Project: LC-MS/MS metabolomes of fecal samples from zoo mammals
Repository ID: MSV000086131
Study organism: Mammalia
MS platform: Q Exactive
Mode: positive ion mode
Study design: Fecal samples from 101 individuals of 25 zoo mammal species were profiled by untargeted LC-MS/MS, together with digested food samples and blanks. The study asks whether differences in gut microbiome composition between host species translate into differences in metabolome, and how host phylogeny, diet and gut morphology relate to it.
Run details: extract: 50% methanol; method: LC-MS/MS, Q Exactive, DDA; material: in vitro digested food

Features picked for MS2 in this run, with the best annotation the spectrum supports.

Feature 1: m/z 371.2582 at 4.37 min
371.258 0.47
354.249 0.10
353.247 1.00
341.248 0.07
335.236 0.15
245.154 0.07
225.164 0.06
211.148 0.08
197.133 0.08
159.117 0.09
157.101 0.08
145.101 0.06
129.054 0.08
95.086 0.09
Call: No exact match. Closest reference: Cygnocholic acid, CC(CCC(=O)O)C1CC(O)C2C3C(O)CC4CC(O)CCC4(C)C3CCC12C ([M+H-2H2O]+ 373.2737), shifted by -2.0157 (-H2). Ion formula C24H35O3+. The link is tentative.
Annotated peaks: 95.086 C7H11+; 145.101 C11H13+; 157.101 C12H13+; 159.117 C12H15+; 197.133 C15H17+; 211.148 C16H19+; 225.164 C17H21+; 245.154 C16H21O2+; 335.236 C24H31O+; 353.247 C24H33O2+; 371.258 precursor

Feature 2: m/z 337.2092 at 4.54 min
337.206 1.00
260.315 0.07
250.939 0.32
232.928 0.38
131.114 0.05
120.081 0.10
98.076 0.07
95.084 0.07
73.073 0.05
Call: Unknown.

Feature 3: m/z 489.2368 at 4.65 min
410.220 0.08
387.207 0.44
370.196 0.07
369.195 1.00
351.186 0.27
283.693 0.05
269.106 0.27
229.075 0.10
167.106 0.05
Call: Not annotated.

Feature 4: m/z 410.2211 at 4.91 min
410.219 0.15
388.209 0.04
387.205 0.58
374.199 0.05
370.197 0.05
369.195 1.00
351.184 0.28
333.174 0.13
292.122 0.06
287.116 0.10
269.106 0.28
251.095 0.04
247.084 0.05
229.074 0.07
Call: No confident match or formula.

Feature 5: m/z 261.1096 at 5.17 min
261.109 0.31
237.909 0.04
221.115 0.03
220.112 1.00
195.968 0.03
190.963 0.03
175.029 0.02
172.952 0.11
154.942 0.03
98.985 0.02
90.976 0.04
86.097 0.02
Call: Unassigned.

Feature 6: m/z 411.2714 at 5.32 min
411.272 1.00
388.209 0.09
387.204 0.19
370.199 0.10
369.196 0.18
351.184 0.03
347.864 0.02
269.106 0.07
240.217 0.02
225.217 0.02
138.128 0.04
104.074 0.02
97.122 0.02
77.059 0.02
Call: No confident match or formula.

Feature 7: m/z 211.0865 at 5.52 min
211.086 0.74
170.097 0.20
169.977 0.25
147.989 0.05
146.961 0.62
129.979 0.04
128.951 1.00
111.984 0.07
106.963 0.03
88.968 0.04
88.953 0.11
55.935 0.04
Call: No annotation.

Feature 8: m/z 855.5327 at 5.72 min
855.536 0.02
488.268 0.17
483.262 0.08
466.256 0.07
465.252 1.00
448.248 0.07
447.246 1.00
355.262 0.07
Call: Unknown.

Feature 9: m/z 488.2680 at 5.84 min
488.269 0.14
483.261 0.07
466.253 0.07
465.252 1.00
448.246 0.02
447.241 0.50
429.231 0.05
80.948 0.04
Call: Unassigned.

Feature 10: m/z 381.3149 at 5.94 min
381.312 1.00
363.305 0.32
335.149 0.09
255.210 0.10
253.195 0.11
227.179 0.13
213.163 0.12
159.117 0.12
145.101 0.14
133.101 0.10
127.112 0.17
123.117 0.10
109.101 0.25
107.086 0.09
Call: No confident match or formula.

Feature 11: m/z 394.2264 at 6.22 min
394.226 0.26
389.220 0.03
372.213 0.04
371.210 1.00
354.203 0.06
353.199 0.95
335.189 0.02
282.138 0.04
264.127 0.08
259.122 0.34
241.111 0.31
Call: Not annotated.

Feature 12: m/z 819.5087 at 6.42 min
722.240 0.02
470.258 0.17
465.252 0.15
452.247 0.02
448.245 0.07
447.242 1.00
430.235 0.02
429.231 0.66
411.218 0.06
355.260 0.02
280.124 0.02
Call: Unknown.

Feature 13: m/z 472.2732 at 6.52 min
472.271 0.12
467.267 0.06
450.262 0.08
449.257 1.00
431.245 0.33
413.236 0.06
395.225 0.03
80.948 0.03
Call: No annotation.
